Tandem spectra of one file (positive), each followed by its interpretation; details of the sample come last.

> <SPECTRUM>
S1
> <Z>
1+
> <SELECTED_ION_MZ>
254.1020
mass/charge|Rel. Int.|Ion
254.102|100|C12H16NO5+ precursor
162.091|77|C10H12NO+ loss of C2H4O4
101.060|52|C5H9O2+ loss of C7H7NO3
190.087|47|C11H12NO2+ loss of CH2O2 + H2O
192.066|45|C10H10NO3+ loss of C2H6O2
208.097|42|C11H14NO3+ loss of CH2O2
236.092|42|C12H14NO4+ loss of H2O
154.086|40|C8H12NO2+ loss of C4H4O3
136.076|38|C8H10NO+ loss of C4H6O4
238.071|37|C11H12NO5+ loss of CH4
115.039|35|C5H7O3+ loss of C7H9NO2
237.123|31|
155.082|31|
87.044|30|C4H7O2+ loss of C8H9NO3
Assignment: C12H16NO5+; most likely C12H15NO5 as [M+H]+. No structure assigned. Observed at 35 s.

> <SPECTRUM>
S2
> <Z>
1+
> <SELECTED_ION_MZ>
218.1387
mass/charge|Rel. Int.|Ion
126.092|100|C7H12NO+ loss of C3H8O3
144.102|95|C7H14NO2+ loss of C3H6O2
218.139|77|C10H20NO4+ precursor
101.060|40|C5H9O2+ loss of C5H11NO2
90.055|35|C3H8NO2+ loss of C7H12O2
154.086|22|C8H12NO2+ loss of C2H8O2
118.086|19|C5H12NO2+ loss of C5H8O2
98.096|15|C6H12N+ loss of C4H8O4
55.055|14|C4H7+ loss of C6H13NO4
202.108|14|C9H16NO4+ loss of CH4
60.045|12|C2H6NO+ loss of C8H14O3
132.102|10|C6H14NO2+ loss of C4H6O2
184.097|9|C9H14NO3+ loss of CH6O
86.096|9|C5H12N+ loss of C5H8O4
Assignment: Composition C10H20NO4+; not identified further. Class: Carboxylic acids and derivatives. Observed at 33 s.

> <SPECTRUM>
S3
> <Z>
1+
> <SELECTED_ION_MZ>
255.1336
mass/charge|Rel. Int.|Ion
255.133|100|C12H19N2O4+ precursor
115.039|21|C5H7O3+ loss of C7H12N2O
192.066|18|C10H10NO3+ loss of C2H9NO
238.107|14|C12H16NO4+ loss of NH3
81.034|14|C5H5O+ loss of C7H14N2O3
140.107|13|C8H14NO+ loss of C4H5NO3
238.071|13|
237.123|12|C12H17N2O3+ loss of H2O
123.044|12|C7H7O2+ loss of C5H12N2O2
238.118|10|
101.060|9|C5H9O2+ loss of C7H10N2O2
164.071|9|C9H10NO2+ loss of C3H9NO2
87.044|9|C4H7O2+ loss of C8H12N2O2
220.108|9|
Assignment: Ion formula probably C12H19N2O4+. Observed at 36 s.

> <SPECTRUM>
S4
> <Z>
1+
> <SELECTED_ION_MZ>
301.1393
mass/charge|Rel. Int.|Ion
283.129|100|C13H19N2O5+ loss of H2O
128.071|73|C6H10NO2+ loss of C7H11NO4
116.071|54|C5H10NO2+ loss of C8H11NO4
140.071|34|C7H10NO2+ loss of C6H11NO4
227.103|25|C10H15N2O4+ loss of C3H6O2
138.092|24|C8H12NO+ loss of C5H9NO5
70.065|20|C4H8N+
146.093|20|
301.139|19|C13H21N2O6+ precursor
239.103|19|C11H15N2O4+ loss of C2H6O2
98.060|18|C5H8NO+
282.145|15|
284.132|14|
112.076|12|C6H10NO+ loss of C7H11NO5
Assignment: C13H21N2O6+; most likely C13H20N2O6 as [M+H]+. No structure assigned. Observed at 34 s.

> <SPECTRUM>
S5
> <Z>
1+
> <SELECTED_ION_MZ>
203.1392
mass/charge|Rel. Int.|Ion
132.102|100|C6H14NO2+ loss of C3H5NO
86.097|76|C5H12N+ loss of C4H7NO3
100.076|65|C5H10NO+ loss of C4H9NO2
157.134|17|C8H17N2O+ loss of CH2O2
112.076|13|C6H10NO+ loss of C3H9NO2
140.071|12|C7H10NO2+ loss of C2H9NO
158.081|10|C7H12NO3+ loss of C2H7N
186.113|9|C9H16NO3+ loss of NH3
160.097|8|C7H14NO3+ loss of C2H5N
203.139|6|C9H19N2O3+ precursor
138.092|6|C8H12NO+ loss of CH7NO2
133.106|6|
130.087|5|C6H12NO2+ loss of C3H7NO
97.028|5|C5H5O2+ loss of C4H14N2O
Assignment: C9H19N2O3+; most likely C9H18N2O3 as [M+H]+. No structure assigned. Observed at 35 s.
Ranked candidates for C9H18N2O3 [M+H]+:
- 0.11 Ala-Leu, CC(C)CC(NC(=O)C(C)N)C(=O)O
- 0.08 Ala-Ile, CCC(C)C(NC(=O)C(C)N)C(=O)O
- 0.81 not listed

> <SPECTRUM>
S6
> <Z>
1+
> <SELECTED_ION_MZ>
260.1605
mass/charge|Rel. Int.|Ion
242.150|100|C11H20N3O3+ loss of H2O
96.044|94|C5H6NO+ loss of C6H16N2O3
86.096|91|C5H12N+ loss of C6H10N2O4
214.108|73|C10H16NO4+ loss of CH6N2
244.097|55|
132.102|53|C6H14NO2+ loss of C5H8N2O2
130.050|53|C5H8NO3+ loss of C6H14N2O
84.045|53|C4H6NO+ loss of C7H16N2O3
197.129|52|C10H17N2O2+ loss of CH5NO2
243.134|48|C11H19N2O4+ loss of NH3
232.097|47|
123.044|40|C7H7O2+ loss of C4H15N3O2
83.060|40|C4H7N2+ loss of C7H15NO4
100.076|38|C5H10NO+ loss of C6H12N2O3
Assignment: C11H22N3O4+; most likely C11H21N3O4 as [M+H]+. No structure assigned. Observed at 36 s.

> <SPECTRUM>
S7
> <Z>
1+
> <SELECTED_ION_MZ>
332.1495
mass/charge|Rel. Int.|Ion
332.149|100|C18H22NO5+ precursor
125.024|35|C6H5O3+
271.121|23|C16H17NO3+•
87.044|21|C4H7O2+
246.112|19|C14H16NO3+ loss of C4H6O2
86.096|19|C5H12N+
100.076|15|C5H10NO+
118.087|14|C5H12NO2+
186.092|13|C12H12NO+ loss of C6H10O4
188.128|12|
185.084|10|C12H11NO+•
101.060|10|C5H9O2+
70.065|9|C4H8N+
152.071|9|C8H10NO2+ loss of C10H12O3
Assignment: Ion formula probably C18H22NO5+. Observed at 35 s.

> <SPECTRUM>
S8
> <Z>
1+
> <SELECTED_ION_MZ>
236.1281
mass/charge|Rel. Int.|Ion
101.060|100|C5H9O2+ loss of C8H9NO
120.081|65|C8H10N+ loss of C5H8O3
222.113|62|C12H16NO3+ loss of CH2
192.066|60|C10H10NO3+ loss of C3H8
140.071|54|C7H10NO2+ loss of C6H8O
55.055|53|C4H7+ loss of C9H11NO3
122.060|50|C7H8NO+ loss of C6H10O2
138.092|48|C8H12NO+ loss of C5H6O2
194.082|43|C10H12NO3+ loss of C3H6
220.097|38|C12H14NO3+ loss of CH4
192.102|33|C11H14NO2+ loss of C2H4O
193.097|32|
139.087|27|
83.049|25|C5H7O+ loss of C8H11NO2
Assignment: Composition C13H18NO3+; not identified further. Observed at 33 s.

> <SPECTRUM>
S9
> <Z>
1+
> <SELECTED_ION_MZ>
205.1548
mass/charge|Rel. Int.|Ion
100.076|100|C5H10NO+ loss of C4H11NO2
81.034|19|C5H5O+ loss of C4H16N2O2
160.097|11|C7H14NO3+ loss of C2H7N
101.079|6|
142.087|5|C7H12NO2+ loss of C2H9NO
161.071|4|
Assignment: Composition C9H21N2O3+; not identified further. Observed at 34 s.

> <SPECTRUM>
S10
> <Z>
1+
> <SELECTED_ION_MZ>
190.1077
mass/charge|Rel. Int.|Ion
126.092|100|C7H12NO+ loss of CH2O2 + H2O
144.102|75|C7H14NO2+ loss of CH2O2
100.076|60|C5H10NO+ loss of C3H6O3
172.097|32|C8H14NO3+ loss of H2O
101.060|21|C5H9O2+ loss of C3H7NO2
72.045|14|C3H6NO+ loss of C5H10O3
98.096|9|C6H12N+ loss of C2H4O4
55.055|8|C4H7+ loss of C4H9NO4
160.076|8|
130.050|7|C5H8NO3+ loss of C3H8O
127.095|7|
145.105|7|
162.112|4|
154.086|3|
Assignment: Composition C8H16NO4+; not identified further. Observed at 33 s.

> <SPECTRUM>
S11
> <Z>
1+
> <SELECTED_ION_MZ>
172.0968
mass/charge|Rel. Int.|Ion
126.092|100|C7H12NO+ loss of CH2O2
100.112|66|C6H14N+ loss of C2O3
144.102|43|C7H14NO2+ loss of CO
72.045|38|C3H6NO+ loss of C5H8O2
172.097|38|C8H14NO3+ precursor
148.977|38|
101.060|32|C5H9O2+ loss of C3H5NO
130.967|30|
142.147|24|
153.055|23|
55.055|19|C4H7+ loss of C4H7NO3
127.039|18|C6H7O3+ loss of C2H7N
100.076|17|C5H10NO+ loss of C3H4O2
125.060|16|C7H9O2+ loss of CH5NO
Assignment: Composition C8H14NO3+; not identified further. Possibly an in-source product of S10. Observed at 34 s.

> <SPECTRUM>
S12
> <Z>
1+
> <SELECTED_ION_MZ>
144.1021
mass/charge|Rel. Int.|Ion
126.092|100|C7H12NO+ loss of H2O
144.102|72|C7H14NO2+ precursor
84.960|16|
98.096|11|C6H12N+ loss of CH2O2
100.112|9|C6H14N+ loss of CO2
114.115|8|
127.095|8|
122.019|4|
102.970|3|
Assignment: Composition C7H14NO2+; not identified further. Observed at 35 s.

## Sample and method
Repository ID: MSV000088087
